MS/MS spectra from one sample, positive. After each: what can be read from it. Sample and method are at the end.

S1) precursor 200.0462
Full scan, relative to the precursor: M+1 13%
77.0390 2 C6H5+ phenyl
91.0577 12
98.9776 28
113.0167 2 C6H6Cl+ (*c1ccc(Cl)cc1)
118.0660 57 C8H8N+ loss of CH3ClO2
119.0744 68
137.0161 3 C8H6Cl+ loss of CH5NO2
141.0124 2 C7H6ClO+ loss of C2H5NO
154.0426 100 C8H9ClN+ loss of CH2O2
155.0541 2
Fenclonine, C9H10ClNO2, [M+H]+, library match (level 2). SMILES c1cc(Cl)ccc1CC(N)C(=O)O. Compound class: Organic acids and derivatives > Carboxylic acids and derivatives. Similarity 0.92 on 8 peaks. Observed at 3.7 min.

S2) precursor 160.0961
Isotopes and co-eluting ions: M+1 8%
58.0680 24
72.0840 2
82.0669 18 C5H8N+ loss of C2H6O3
83.0744 45
88.0405 7 C3H6NO2+ loss of C4H8O
98.0988 100 C6H12N+ loss of CH2O3
100.0767 4
103.0620 3
142.0857 2
160.0972 48 C7H14NO3+ precursor
The ion is C7H14NO3+. Estimated probability 0.99. Observed at 4.1 min.

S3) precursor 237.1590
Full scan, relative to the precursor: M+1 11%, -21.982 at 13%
95.0621 4
109.0779 18 C6H9N2+
110.0855 80
123.0948 24
124.0993 4
137.1084 5 C8H13N2+
146.0614 2
151.1248 3
193.1705 100 C12H21N2+ loss of CO2
237.1608 80 C13H21N2O2+ precursor
The ion is C13H21N2O2+. Estimated probability 0.91. Observed at 4.7 min.

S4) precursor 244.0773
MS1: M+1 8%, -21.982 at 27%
58.0681 3
83.0002 12
85.0781 3
100.1134 3
101.0124 17
111.0075 4
118.0860 100 C5H12NO2+
124.0258 3
127.1011 7
141.0492 3
Likely formula C8H15NO6 ([M+Na]+, ion C8H15NNaO6+). Likely class: Organooxygen compounds. Another ion of the same compound would help confirm this. Estimated probability 0.93. Observed at 4.4 min.

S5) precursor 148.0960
42.0352 6 C2H4N+
43.0194 13 C2H3O+
44.0532 4
58.0669 55 C3H8N+ loss of C3H6O3
59.0757 34
60.0834 28
72.0816 8 C4H10N+ loss of C2H4O3
84.0829 100 C5H10N+ loss of CH2O2 + H2O
102.0914 84 C5H12NO+ loss of CH2O2
148.0978 25 C6H14NO3+ precursor
The ion is C6H14NO3+. Likely class: Carboxylic acids and derivatives. Estimated probability 1.00. Observed at 4.9 min.

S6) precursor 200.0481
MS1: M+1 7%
42.0388 2
43.0295 2
56.0533 11
81.0719 4
86.0086 2
98.9761 22
100.0232 4
127.0328 100 C5H7N2S+ loss of C2H3NO2
154.1228 4
182.1183 3
Likely formula C7H9N3O2S ([M+H]+, ion C7H10N3O2S+). Estimated probability 0.90. Observed at 5.1 min.
Structure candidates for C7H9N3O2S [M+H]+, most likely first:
- 0.48 Nc1nc2c(s1)CNC(C(=O)O)C2
- 0.52 none of these

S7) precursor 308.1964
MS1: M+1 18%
60.0474 4
84.0829 100 C5H10N+
85.0663 12 C5H9O+
86.0972 7 C5H12N+
99.0475 5
126.0921 35 C7H12NO+
130.0887 58 C6H12NO2+
137.1082 59 C8H13N2+
172.0935 7
308.1970 36 C16H26N3O3+ precursor
The ion is C16H26N3O3+. Likely class: Carboxylic acids and derivatives. Estimated probability 1.00. Observed at 5.1 min.
Structure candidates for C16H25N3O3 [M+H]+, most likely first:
- 0.09 CC(=O)NC(CCCCn1c(C)nc2c1CCCC2)C(=O)O (in silico)
- 0.04 CC(=O)NC(CCCCn1ccnc1C1CCCC1)C(=O)O (in silico)
- 0.87 none of these

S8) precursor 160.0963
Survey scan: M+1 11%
41.0407 4
56.0522 9
58.0679 65
72.0815 25 C4H10N+ loss of C3H4O3
74.0611 9 C3H8NO+ loss of C4H6O2
84.0840 12
88.0258 6
102.0571 100 C4H8NO2+ loss of C3H6O
130.0869 26 C6H12NO2+ loss of CH2O
160.0987 9 C7H14NO3+ precursor
The ion is C7H14NO3+. Likely class: Carboxylic acids and derivatives. Estimated probability 0.98. Observed at 3.8 min.

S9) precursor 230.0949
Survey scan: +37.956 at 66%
60.0823 31 C3H10N+ protonated trimethylamine
67.0451 6
68.0510 12 C4H6N+
69.0586 18
85.0677 3
86.0061 3 C3H4NS+
100.0247 19
127.0345 100 C5H7N2S+
143.0271 5 C5H7N2OS+ loss of C4H9NO
186.1074 3 C8H16N3S+ loss of CO2
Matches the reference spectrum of Ergothioneine. Formula C9H15N3O2S, ion [M+H]+, structure C[N+](C)(C)C(Cc1c[nH]c(=S)[nH]1)C(=O)[O-]. Belongs to Organic acids and derivatives > Carboxylic acids and derivatives. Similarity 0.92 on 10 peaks. Observed at 5.1 min.

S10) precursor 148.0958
43.0203 5
44.0514 3
56.0513 2
57.0722 2
58.0670 88 C3H8N+ loss of C3H6O3
59.0757 42
60.0834 30
84.0881 2
102.0928 100 C5H12NO+ loss of CH2O2
148.0962 27
The ion is C6H14NO3+. Estimated probability 1.00. Observed at 5.1 min.

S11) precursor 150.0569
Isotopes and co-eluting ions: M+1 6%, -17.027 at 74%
44.0523 1
44.9834 2
53.0428 1
56.0534 61
61.0151 100
74.0275 8
84.0508 2
87.0283 6 C4H7S+ loss of CH5NO2
102.0589 4
104.0603 2
Neutral formula C5H11NO2S ([M+H]+); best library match Methionine, SMILES CSCCC(N)C(=O)O. Belongs to Organic acids and derivatives / Carboxylic acids and derivatives. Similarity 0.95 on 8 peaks. Observed at 4.4 min.

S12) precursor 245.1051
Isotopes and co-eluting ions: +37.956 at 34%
58.0670 12 C3H8N+
59.0758 7
60.0823 6 C3H10N+
67.0428 12
98.0070 11 C4H4NS+
100.0768 39 C5H10NO+
113.1094 56 C6H13N2+
125.0184 30 C5H5N2S+
184.0904 100 C8H14N3S+ loss of CH3NO2
200.1265 8
The ion is C9H17N4O2S+. Estimated probability 0.95. Observed at 5.2 min.

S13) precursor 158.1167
44.0523 8
56.0523 8
71.0734 8
72.0828 17 C4H10N+ loss of C4H6O2
82.0682 11
84.0829 15 C5H10N+ loss of C3H6O2
98.0987 20 C6H12N+ loss of C2H4O2
102.0573 100 C4H8NO2+ loss of C4H8
112.1146 86
158.1190 54 C8H16NO2+ precursor
Likely formula C8H15NO2 ([M+H]+, ion C8H16NO2+). Likely class: Carboxylic acids and derivatives. Estimated probability 0.96. Observed at 4.0 min.
Structure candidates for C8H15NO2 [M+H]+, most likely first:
- 0.10 3-cyclopropyl-2-(dimethylamino)propanoic acid, CN(C)C(CC1CC1)C(=O)O
- 0.90 none of these

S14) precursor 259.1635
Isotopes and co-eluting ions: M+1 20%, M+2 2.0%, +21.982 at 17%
69.0715 2 C5H9+
79.0564 4 C6H7+
96.0801 10 C6H10N+
100.0754 10 C5H10NO+
101.0619 2
111.0475 9
114.0920 100 C6H12NO+
115.0788 3
128.0710 3 C6H10NO2+
214.1444 14
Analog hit: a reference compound | CCCC(=O)NCCCCCC(=O)O | [M+H]+ | delta +57.0215 | +C2H3NO. Likely C12H22N2O4, observed as [M+H]+. Treat the relationship as a lead only. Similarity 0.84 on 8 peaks. Observed at 4.6 min.

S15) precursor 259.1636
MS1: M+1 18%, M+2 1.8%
69.0726 4
83.0514 3
96.0814 10 C6H10N+
100.0768 10 C5H10NO+
110.0619 2
111.0460 12
114.0934 100 C6H12NO+
128.0708 4 C6H10NO2+
178.1259 3
214.1442 22
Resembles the [M+H]+ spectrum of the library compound (CCCC(=O)NCCCCCC(=O)O, m/z 202.1438); the precursor differs by +C2H3NO. That gives C12H22N2O4 ([M+H]+). The link is tentative. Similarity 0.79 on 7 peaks. Observed at 4.7 min.

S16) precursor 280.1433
68.0533 2
85.0781 20 C4H9N2+
98.9776 2
110.0722 8 C5H8N3+
127.0994 100
149.0262 1
150.0281 2
Formula only (level 4): C17H17N3O, [M+H]+. Observed at 3.7 min.

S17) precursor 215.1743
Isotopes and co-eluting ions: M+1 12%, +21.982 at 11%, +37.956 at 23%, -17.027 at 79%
43.0563 23
57.0743 6
71.0866 36 C5H11+
83.0514 7
88.1131 9 C5H14N+
100.0768 28 C5H10NO+
110.0619 12 C6H8NO+
111.0460 12 C6H7O2+
114.0949 10
170.1544 100 C10H20NO+ loss of CH3NO
Likely formula C11H22N2O2 ([M+H]+, ion C11H23N2O2+). Likely class: Fatty Acyls. Estimated probability 0.92. Observed at 5.1 min.
Structure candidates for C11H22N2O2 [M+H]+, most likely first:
- 0.20 N'-pentylhexanediamide, CCCCCNC(=O)CCCCC(N)=O
- 0.07 CCC(C)CNC(=O)CCCCC(N)=O (in silico)
- 0.04 N'-(3-methylbutyl)hexanediamide, CC(C)CCNC(=O)CCCCC(N)=O
- 0.69 none of these

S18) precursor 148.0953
43.0213 3
45.0381 7
58.0670 100 C3H8N+ loss of C3H6O3
59.0758 26
60.0475 5
70.0313 5
88.0406 5 C3H6NO2+ loss of C3H8O
103.0608 5
118.0875 7 C5H12NO2+ loss of CH2O
148.0963 7 C6H14NO3+ precursor
The ion is C6H14NO3+. Estimated probability 1.00. Observed at 4.5 min.
Structure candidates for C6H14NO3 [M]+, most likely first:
- 0.16 Serine betaine, C[N+](C)(C)C(CO)C(=O)O
- 0.04 C[N+](C)(C)CC(=O)OCO (in silico)
- 0.80 none of these

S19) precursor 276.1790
69.0715 30 C5H9+
70.0702 37
85.0302 44 C4H5O2+
86.0974 37 C5H12N+
100.0783 30
111.0475 30
112.0881 54
115.0743 40
128.0710 100 C6H10NO2+
148.0998 58
acylcarnitine; CAR 6:0;O; C13H25NO5; [M+H]+. Observed at 4.6 min.

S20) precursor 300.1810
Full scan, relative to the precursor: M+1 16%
60.0833 31
69.0713 79 C5H9+
74.0986 10 C4H12N+
85.0299 100 C4H5O2+
93.0706 15 C7H9+
97.0672 76 C6H9O+
144.1060 18
223.0984 10 C12H15O4+ loss of C3H11NO
232.1146 20
300.1773 19
The ion is C15H26NO5+. Likely class: Fatty Acyls. Estimated probability 1.00. Observed at 3.8 min.

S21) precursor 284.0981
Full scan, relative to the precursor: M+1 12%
57.0360 2
73.0284 1
85.0288 3
135.0313 8
140.0661 1
152.0589 100 C5H6N5O+
163.9734 1
The ion is C10H14N5O5+. Estimated probability 0.99. Observed at 4.8 min.

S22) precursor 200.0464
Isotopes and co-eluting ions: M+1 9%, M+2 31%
91.0549 12 C7H7+ benzyl/tropylium
98.9775 22
102.0473 1
113.0150 2 C6H6Cl+ (*c1ccc(Cl)cc1)
117.0572 3
118.0674 54 C8H8N+ loss of CH3ClO2
119.0743 72
137.0160 2 C8H6Cl+ loss of CH5NO2
141.0089 2
154.0442 100 C8H9ClN+ loss of CH2O2
Neutral formula C9H10ClNO2 ([M+H]+); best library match Fenclonine, SMILES NC(Cc1ccc(Cl)cc1)C(=O)O. Belongs to Carboxylic acids and derivatives. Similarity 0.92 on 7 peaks. Observed at 3.8 min.

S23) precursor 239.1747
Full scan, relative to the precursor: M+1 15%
70.0676 2
88.0774 2 C4H10NO+
102.0927 1 C5H12NO+
109.0762 4 C6H9N2+
110.0838 22
123.0946 6
124.1022 2
131.1197 4 C6H15N2O+
221.1635 4
239.1751 100 C13H23N2O2+ precursor
The ion is C13H23N2O2+. Estimated probability 0.99. Observed at 4.8 min.

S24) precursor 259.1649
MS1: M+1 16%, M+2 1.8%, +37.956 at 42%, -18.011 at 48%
69.0702 3 C5H9+
83.0501 3
96.0827 14 C6H10N+
97.0646 3 C6H9O+
100.0781 11 C5H10NO+
101.0603 3
111.0458 8
114.0918 100 C6H12NO+
128.0723 4 C6H10NO2+
214.1461 18
Level 3: related to the [M+H]+ ion of a known compound, CCCC(=O)NCCCCCC(=O)O, with +C2H3NO (+57.0215 Da). That gives C12H22N2O4 ([M+H]+). Treat the relationship as a lead only. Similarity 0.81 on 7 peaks. Observed at 5.1 min.

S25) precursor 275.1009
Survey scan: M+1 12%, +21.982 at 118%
71.0522 2
83.0873 1
92.0488 4
94.0672 15 C6H8N+
98.9763 2
100.1175 2
118.0905 2
129.0715 1
138.0562 100 C7H8NO2+
152.0712 2
The ion is C14H15N2O4+. Estimated probability 1.00. Observed at 4.5 min.

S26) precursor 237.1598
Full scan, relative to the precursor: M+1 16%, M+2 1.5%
95.0634 3
109.0763 11 C6H9N2+
110.0855 91
120.1025 1
123.0932 19 C7H11N2+
124.1008 4
137.1099 4
151.1265 3
193.1704 100 C12H21N2+ loss of CO2
237.1607 95 C13H21N2O2+ precursor
The ion is C13H21N2O2+. Estimated probability 0.91. Observed at 4.8 min.

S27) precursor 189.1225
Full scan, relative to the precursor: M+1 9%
41.0408 3
44.0169 4
56.0513 7 C3H6N+
60.0824 44 C3H10N+
84.0482 30
85.0315 49
95.0128 7 C5H3O2+ loss of C3H14N2O
100.0782 4
102.0560 22 C4H8NO2+ loss of C4H9NO
130.0520 100 C5H8NO3+ loss of C3H9N
The ion is C8H17N2O3+. Estimated probability 1.00. Observed at 5.1 min.
Structure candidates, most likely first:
- 0.30 DIBOA tetrahexose, C[N+](C)(C)C(CCC(N)=O)C(=O)[O-] as [M]+
- 0.04 C[N+](C)(C)CC(CC(N)=O)C(=O)O as [M]+ (in silico)
- 0.66 none of these

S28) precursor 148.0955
56.0524 4
58.0670 100 C3H8N+ loss of C3H6O3
59.0747 38
60.0846 6
66.0421 4
71.0759 4
100.0796 6
103.0622 6
118.0875 7 C5H12NO2+ loss of CH2O
148.0963 9 C6H14NO3+ precursor
The ion is C6H14NO3+. Estimated probability 1.00. Observed at 4.5 min.
Structure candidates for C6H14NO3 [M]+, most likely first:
- 0.16 Serine betaine, C[N+](C)(C)C(CO)C(=O)O
- 0.04 C[N+](C)(C)CC(=O)OCO (in silico)
- 0.80 none of these

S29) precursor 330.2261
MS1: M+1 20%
59.0617 6
67.0577 5
85.0288 100 C4H5O2+
86.0334 5
87.0413 5
91.0551 5 C7H7+
109.1027 6 C8H13+
133.1017 6 C10H13+
151.1074 6
330.2252 12
Level 3: CAR 10:1;O | C17H31NO5 | [M+H]+. Only the carbons, unsaturation and extra oxygens of the chain are known. Observed at 3.7 min.

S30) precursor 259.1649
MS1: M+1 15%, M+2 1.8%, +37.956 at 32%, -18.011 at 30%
69.0703 4 C5H9+
83.0527 3
96.0827 8 C6H10N+
100.0753 13 C5H10NO+
101.0604 2
111.0459 8
114.0934 100 C6H12NO+
128.0724 3 C6H10NO2+
206.1185 2
214.1421 17
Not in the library, but it fragments like a known compound (CCCC(=O)NCCCCCC(=O)O) offset by +57.0215 = +C2H3NO. Likely C12H22N2O4, observed as [M+H]+. The formula is firmer than the structure. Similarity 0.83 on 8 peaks. Observed at 5.1 min.

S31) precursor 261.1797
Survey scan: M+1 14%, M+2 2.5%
58.0670 2
84.0830 1
96.0787 2
118.0906 22
140.0696 12
144.1031 100 C7H14NO2+
201.0759 1
The ion is C12H25N2O4+. Estimated probability 0.99. Observed at 4.2 min.

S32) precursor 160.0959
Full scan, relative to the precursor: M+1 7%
42.0360 2
44.0522 1
56.0512 7 C3H6N+
58.0679 46
74.0600 3
84.0815 4 C5H10N+ loss of C2H4O3
86.0985 1
102.0572 100 C4H8NO2+ loss of C3H6O
130.0887 15 C6H12NO2+ loss of CH2O
160.0988 3 C7H14NO3+ precursor
The ion is C7H14NO3+. Likely class: Carboxylic acids and derivatives. Estimated probability 0.98. Observed at 3.8 min.

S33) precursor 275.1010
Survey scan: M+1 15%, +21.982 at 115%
92.0528 2
94.0673 9 C6H8N+
138.0562 100 C7H8NO2+
152.0695 1
The ion is C14H15N2O4+. Estimated probability 1.00. Observed at 4.5 min.

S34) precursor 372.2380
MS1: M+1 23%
70.0641 16 C4H8N+
85.0300 57 C4H5O2+
101.0617 37 C5H9O2+
105.0732 16
133.1032 53 C10H13+
210.1467 33
211.1562 67
227.0919 36 C11H15O5+
295.1543 19 C16H23O5+ loss of C3H11NO
372.2387 100 C19H34NO6+ precursor
acylcarnitine; CAR 12:2;O2; C19H33NO6; [M+H]+. Observed at 4.0 min.

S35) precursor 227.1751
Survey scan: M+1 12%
55.0562 21 C4H7+
58.0690 2
59.0746 1
82.0668 2
83.0859 13 C6H11+
100.1131 100 C6H14N+
128.0706 2
209.1638 1
The ion is C12H23N2O2+. Estimated probability 0.99. Observed at 4.8 min.

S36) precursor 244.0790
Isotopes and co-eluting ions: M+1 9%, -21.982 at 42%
42.0370 5
83.0000 43
85.0313 69
100.1117 26
101.0094 73
111.0073 23
112.0535 100
118.0872 85 C5H12NO2+
124.0286 15
143.0554 7
Likely formula C8H15NO6 ([M+Na]+, ion C8H15NNaO6+). Likely class: Organooxygen compounds. Another ion of the same compound would help confirm this. Estimated probability 0.93. Observed at 3.9 min.

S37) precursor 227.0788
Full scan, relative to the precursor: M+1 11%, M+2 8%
41.0407 2
55.0573 33
60.0845 4
83.0872 21 C6H11+
84.0816 8 C5H10N+
85.0288 7 C4H5O2+
100.1132 100 C6H14N+
130.0535 14
168.0053 3
209.1680 3
The ion is C8H16KN2O3+. Another ion of the same compound would help confirm this. Estimated probability 0.98. Observed at 5.0 min.

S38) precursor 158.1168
56.0512 17 C3H6N+
58.0669 73 C3H8N+
71.0770 9
72.0828 8 C4H10N+ loss of C4H6O2
74.0624 6
84.0842 5
95.0510 5 C6H7O+ loss of C2H9NO
102.0573 100 C4H8NO2+ loss of C4H8
112.1146 62
158.1190 38 C8H16NO2+ precursor
Likely formula C8H15NO2 ([M+H]+, ion C8H16NO2+). Likely class: Carboxylic acids and derivatives. Estimated probability 0.95. Observed at 4.0 min.
Structure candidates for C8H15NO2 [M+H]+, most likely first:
- 0.10 3-cyclopropyl-2-(dimethylamino)propanoic acid, CN(C)C(CC1CC1)C(=O)O
- 0.90 none of these

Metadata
Source: Haliotis discus hannai
Instrument: ABI Sciex 5600 TripleTOF
Sample: acclimation: 30 °C for 62 days; material: hepatopancreas; method: positive ion mode, HILIC; treatment: 31 °C acute heat for 3 hours; heat exposure: group H exposure to 31°C for 3hours; chromatography: HILIC; Acquity UPLC BEH Amide (100 x 2.1mm, 1.7µm)
Project: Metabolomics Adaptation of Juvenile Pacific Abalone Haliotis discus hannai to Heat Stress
